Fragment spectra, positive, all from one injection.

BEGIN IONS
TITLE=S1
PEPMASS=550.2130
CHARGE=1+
127.0391 100 C6H7O3+
105.0186 84 C3H5O4+
85.0290 69 C4H5O2+
97.0289 46 C5H5O2+
109.0288 40 C6H5O2+
87.0082 32 C3H3O3+
145.0495 28 C6H9O4+
231.0499 27 C9H11O7+
81.0341 14 C5H5O+
99.0445 13 C5H7O2+
END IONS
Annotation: Ion C23H36NO14+, likely [M+NH4]+ of C23H32O14; structure open. Class: Organooxygen compounds. RT = 3.2 min

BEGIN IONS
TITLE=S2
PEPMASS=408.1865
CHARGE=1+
211.0964 100 C11H15O4+
165.0910 51 C10H13O2+
193.0859 23 C11H13O3+
105.0702 23 C8H9+
133.0648 11 C9H9O+
125.0598 11 C7H9O2+
151.0753 6 C9H11O2+
107.0495 5 C7H7O+
179.0702 4 C10H11O3+
197.0808 4 C10H13O4+
END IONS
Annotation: Ion C17H30NO10+, likely [M+NH4]+ of C17H26O10; structure open. Class: Prenol lipids. RT = 3.2 min.
Possible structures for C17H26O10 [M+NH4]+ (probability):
13% Mussaenoside, COC(=O)C1=COC(OC2OC(CO)C(O)C(O)C2O)C2C1CCC2(C)O
9% COC(=O)C1COC(OC2OC(CO)C(O)C(O)C2O)C2C(CO)=CCC12
78% something else

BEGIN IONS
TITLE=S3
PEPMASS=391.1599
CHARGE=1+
211.0966 100 C11H15O4+
165.0911 86 C10H13O2+
105.0703 52 C8H9+
193.0860 33 C11H13O3+
133.0649 22 C9H9O+
125.0599 19 C7H9O2+
151.0754 13 C9H11O2+
149.0234 10 C8H5O3+
107.0496 10 C7H7O+
197.0811 7 C10H13O4+
END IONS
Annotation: Ion C17H27O10+, likely [M+H]+ of C17H26O10; structure open. Class: Prenol lipids. RT = 3.3 min.
Possible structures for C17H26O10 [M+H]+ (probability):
17% Mussaenoside, COC(=O)C1=COC(OC2OC(CO)C(O)C(O)C2O)C2C1CCC2(C)O
8% COC(=O)C1COC(OC2OC(CO)C(O)C(O)C2O)C2C(CO)=CCC12
5% COC(=O)C1COC(=O)C2C(C)CC(OC3OC(CO)C(O)C(O)C3O)C12
5% COC(=O)C1=COC(OCC2OC(O)C(O)C(O)C2O)C2C1CCC2(C)O
65% something else

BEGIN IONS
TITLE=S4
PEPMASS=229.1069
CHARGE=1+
105.0703 100 C8H9+
165.0911 88 C10H13O2+ (CH2O2 + H2O lost)
133.0649 40 C9H9O+ (C2H8O4 lost)
151.0754 23 C9H11O2+ (C2H6O3 lost)
125.0599 22 C7H9O2+
211.0965 21 C11H15O4+ (H2O lost)
193.0860 18 C11H13O3+ (2 H2O lost)
107.0495 16 C7H7O+
79.0548 12 C6H7+
81.0705 6 C6H9+
END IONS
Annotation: Ion C11H17O5+, likely [M+H]+ of C11H16O5; structure open. RT = 3.3 min.
Possible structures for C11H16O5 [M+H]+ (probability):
8% COC(=O)C1C(O)CCC2C(C)OC(=O)C21
4% COC(=O)C1COC(=O)C2C(C)C(O)CC12
88% something else

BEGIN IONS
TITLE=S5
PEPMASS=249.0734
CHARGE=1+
231.0628 100 C11H12NaO4+ (H2O lost)
199.0366 64
213.1274 29
249.0733 18 C11H14NaO5+ precursor
213.0522 13
231.1377 11
203.0679 10 C10H12NaO3+ (CH2O2 lost)
198.1039 8
185.1325 6
201.1275 4
END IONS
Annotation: Ion formula C11H14NaO5+; adduct and structure open. Class: Prenol lipids. Possibly formed in the source. RT = 3.3 min

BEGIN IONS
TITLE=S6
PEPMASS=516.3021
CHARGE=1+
83.0862 100 C6H11+
157.1588 64 C10H21O+
175.1694 46 C10H23O2+
97.1017 23 C7H13+
85.0290 17 C4H5O2+
81.0705 11 C6H9+
145.0496 9 C6H9O4+
191.0703 8 C11H11O3+
127.0391 8 C6H7O3+
97.0289 4 C5H5O2+
END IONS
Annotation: Ion C22H46NO12+, likely [M+NH4]+ of C22H42O12; structure open. RT = 3.3 min

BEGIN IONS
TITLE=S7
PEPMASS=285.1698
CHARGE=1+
193.1225 100 C12H17O2+ (C3H8O3 lost)
81.0342 93 C5H5O+
285.1696 70 C15H25O5+ precursor
83.0862 54 C6H11+
211.1330 53 C12H19O3+ (C3H6O2 lost)
95.0497 46 C6H7O+
175.1119 43 C12H15O+
91.0548 41 C7H7+
157.1013 39 C12H13+
85.0291 38 C4H5O2+
END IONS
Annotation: Ion formula C15H25O5+; adduct and structure open. Class: Fatty Acyls. RT = 3.3 min

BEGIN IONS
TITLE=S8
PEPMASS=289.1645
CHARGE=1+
217.1224 100 C14H17O2+ (H8O4 lost)
121.0651 69 C8H9O+
235.1330 65 C14H19O3+ (3 H2O lost)
147.1170 38 C11H15+
199.1118 34 C14H15O+ (H10O5 lost)
253.1434 31 C14H21O4+ (2 H2O lost)
175.1118 29 C12H15O+
193.1223 29 C12H17O2+ (C2H8O4 lost)
189.1274 26 C13H17O+
211.1329 24 C12H19O3+ (C2H6O3 lost)
END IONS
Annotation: Ion C14H25O6+, likely [M+H]+ of C14H24O6; structure open. RT = 3.3 min.
Possible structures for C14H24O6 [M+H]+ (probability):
30% 3,10-dihydroxy-4,9-dimethyldodec-6-enedioic acid, CC(CC=CCC(C)C(O)CC(=O)O)C(O)CC(=O)O
70% something else

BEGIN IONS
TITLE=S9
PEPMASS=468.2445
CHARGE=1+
235.1329 100 C14H19O3+
253.1434 91 C14H21O4+
217.1224 81 C14H17O2+
121.0651 40 C8H9O+
193.1222 20 C12H17O2+
199.1118 20 C14H15O+
211.1329 17 C12H19O3+
147.1169 16 C11H15+
175.1118 16 C12H15O+
95.0861 15 C7H11+
END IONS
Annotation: Ion C20H38NO11+, likely [M+NH4]+ of C20H34O11; structure open. RT = 3.4 min

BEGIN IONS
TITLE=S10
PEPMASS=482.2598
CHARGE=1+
285.1697 100 C15H25O5+
193.1225 39 C12H17O2+
211.1328 26 C12H19O3+
81.0341 20 C5H5O+
267.1595 14
83.0862 14 C6H11+
175.1121 13 C12H15O+
95.0496 10 C6H7O+
157.1014 9 C12H13+
147.1172 7 C11H15+
END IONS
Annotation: Ion C21H40NO11+, likely [M+NH4]+ of C21H36O11; structure open. RT = 3.4 min

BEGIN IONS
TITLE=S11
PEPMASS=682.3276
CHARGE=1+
201.1639 100 C15H21+
145.1013 91 C11H13+
159.1168 79 C12H15+
81.0705 73 C6H9+
219.1743 65 C15H23O+
93.0704 60 C7H9+
95.0860 54 C7H11+
107.0860 53 C8H11+
119.0856 46 C9H11+
121.1014 44 C9H13+
END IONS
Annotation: Best ion formula, uncertain: C30H52NO16+. RT = 3.4 min

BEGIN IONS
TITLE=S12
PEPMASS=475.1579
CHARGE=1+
231.0629 100 C11H12NaO4+
249.0733 26 C11H14NaO5+
199.0367 26 C10H8NaO3+
213.0523 4 C11H10NaO3+
203.0680 4
209.1535 3
195.0649 2
END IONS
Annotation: Ion formula C22H28NaO10+; adduct and structure open. Class: Prenol lipids. RT = 3.4 min.
Possible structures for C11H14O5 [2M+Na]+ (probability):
30% Genipin, COC(=O)C1=COC(O)C2C(CO)=CCC12
70% something else

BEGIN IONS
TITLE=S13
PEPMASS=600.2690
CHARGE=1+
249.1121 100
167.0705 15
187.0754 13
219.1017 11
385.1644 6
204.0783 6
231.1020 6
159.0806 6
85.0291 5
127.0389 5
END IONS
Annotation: No annotation. RT = 3.4 min

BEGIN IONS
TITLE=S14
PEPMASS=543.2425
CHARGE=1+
289.0530 100 C9H14NaO9+
543.2410 54 C24H40NaO12+ precursor
277.1775 38 C15H26NaO3+
163.0754 14 C10H11O2+
499.2495 11
245.0629 10 C8H14NaO7+
195.0654 6 C10H11O4+
213.1277 4 C15H17O+
295.1883 4
279.1932 3
END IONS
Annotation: Ion C24H40NaO12+, likely [M+Na]+ of C24H40O12; structure open. RT = 3.4 min

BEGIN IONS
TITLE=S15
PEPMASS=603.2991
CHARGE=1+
603.2991 100 C27H48NaO13+ precursor
425.2506 39 C21H38NaO7+
423.2358 12 C21H36NaO7+
203.0531 6 C6H12NaO6+
195.0661 3 C10H11O4+
559.9132 1
292.3234 1
302.8196 1
236.1595 1
85.0289 1
END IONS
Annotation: Ion C27H48NaO13+, likely [M+Na]+ of C27H48O13; structure open. RT = 3.4 min.
Possible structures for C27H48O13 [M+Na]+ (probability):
13% C=CC(C)(CCC=C(C)CCC(OC1OC(CO)C(O)C(O)C1O)C(C)(C)O)OC1OC(CO)C(O)C(O)C1O (in silico)
5% C=CC(C)(CCC=C(C)CCC(O)C(C)(C)OC1OC(CO)C(O)C(O)C1O)OC1OC(CO)C(O)C(O)C1O (in silico)
82% something else

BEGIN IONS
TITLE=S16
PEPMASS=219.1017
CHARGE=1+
189.0911 100 C12H13O2+ (CH2O lost)
219.1017 99 C13H15O3+ precursor
133.1014 62 C10H13+ (C3H2O3 lost)
174.0676 53 C11H10O2+•
201.1638 51
105.0703 46 C8H9+
159.1169 45
145.1013 44 C11H13+ (C2H2O3 lost)
81.0705 43 C6H9+
131.0857 43 C10H11+ (C3H4O3 lost)
END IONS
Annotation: Ion formula C13H15O3+; adduct and structure open. RT = 3.4 min

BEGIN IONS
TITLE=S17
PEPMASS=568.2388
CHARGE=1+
175.0755 100 C11H11O2+
167.0704 61 C9H11O3+
193.0860 51 C11H13O3+
272.0632 23
341.1380 17 C20H21O5+
187.0755 15 C12H11O2+
271.0600 15 C15H11O5+
273.0659 14
205.0859 14 C12H13O3+
274.0677 13
END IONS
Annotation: Ion C27H38NO12+, likely [M+NH4]+ of C27H34O12; structure open. Class: Lignan glycosides. RT = 3.5 min.
Possible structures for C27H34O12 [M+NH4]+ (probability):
10% Eucommin A, COc1cc(C2OCC3C(c4cc(OC)c(OC5OC(CO)C(O)C(O)C5O)c(OC)c4)OCC23)ccc1O
9% Isoeucommin A, COc1cc(C2OCC3C(c4cc(OC)c(O)c(OC)c4)OCC23)ccc1OC1OC(CO)C(O)C(O)C1O
81% something else

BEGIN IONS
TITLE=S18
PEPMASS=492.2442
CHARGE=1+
209.1536 100 C13H21O2+
227.1642 73 C13H23O3+
191.1431 61 C13H19O+
133.1012 44 C10H13+
147.1169 41 C11H15+
173.1325 41 C13H17+
85.0290 24 C4H5O2+
127.0393 20 C6H7O3+
153.0911 20 C9H13O2+
121.1014 20 C9H13+
END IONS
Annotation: Ion C22H38NO11+, likely [M+NH4]+ of C22H34O11; structure open. RT = 3.5 min

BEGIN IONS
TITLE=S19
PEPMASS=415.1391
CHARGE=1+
383.1125 100 C21H19O7+ (CH4O lost)
189.0547 32 C11H9O3+
245.0804 20 C14H13O4+
191.0704 18 C11H11O3+
415.1393 14 C22H23O8+ precursor
191.0342 7 C10H7O4+
313.1080 7 C18H17O5+
365.1017 6 C21H17O6+ (CH6O2 lost)
213.0547 6 C13H9O3+
397.1286 6 C22H21O7+ (H2O lost)
END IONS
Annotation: Best ion formula, uncertain: C22H23O8+. RT = 3.5 min

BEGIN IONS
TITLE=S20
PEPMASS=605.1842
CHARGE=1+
605.1835 100 C27H34NaO14+ precursor
379.1001 27 C16H20NaO9+
195.0652 22 C10H11O4+
361.0899 15 C16H18NaO8+
217.0475 6 C10H10NaO4+
529.1679 5 C25H30NaO11+ (C2H4O3 lost)
177.0550 5 C10H9O3+
319.0795 5 C14H16NaO7+
133.0654 3 C9H9O+
289.0683 3 C13H14NaO6+
END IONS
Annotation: Ion C27H34NaO14+, likely [M+Na]+ of C27H34O14; structure open. RT = 3.5 min

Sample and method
Organism: Stachytarpheta cayennensis
MS platform: Q Exactive
This injection: latitude and longitude as deposited: 21.63 N, 158.05 W; extract: methanol-water (4:1); material: plant; method: C18 reverse phase, positive mode, Q Exactive
Dataset: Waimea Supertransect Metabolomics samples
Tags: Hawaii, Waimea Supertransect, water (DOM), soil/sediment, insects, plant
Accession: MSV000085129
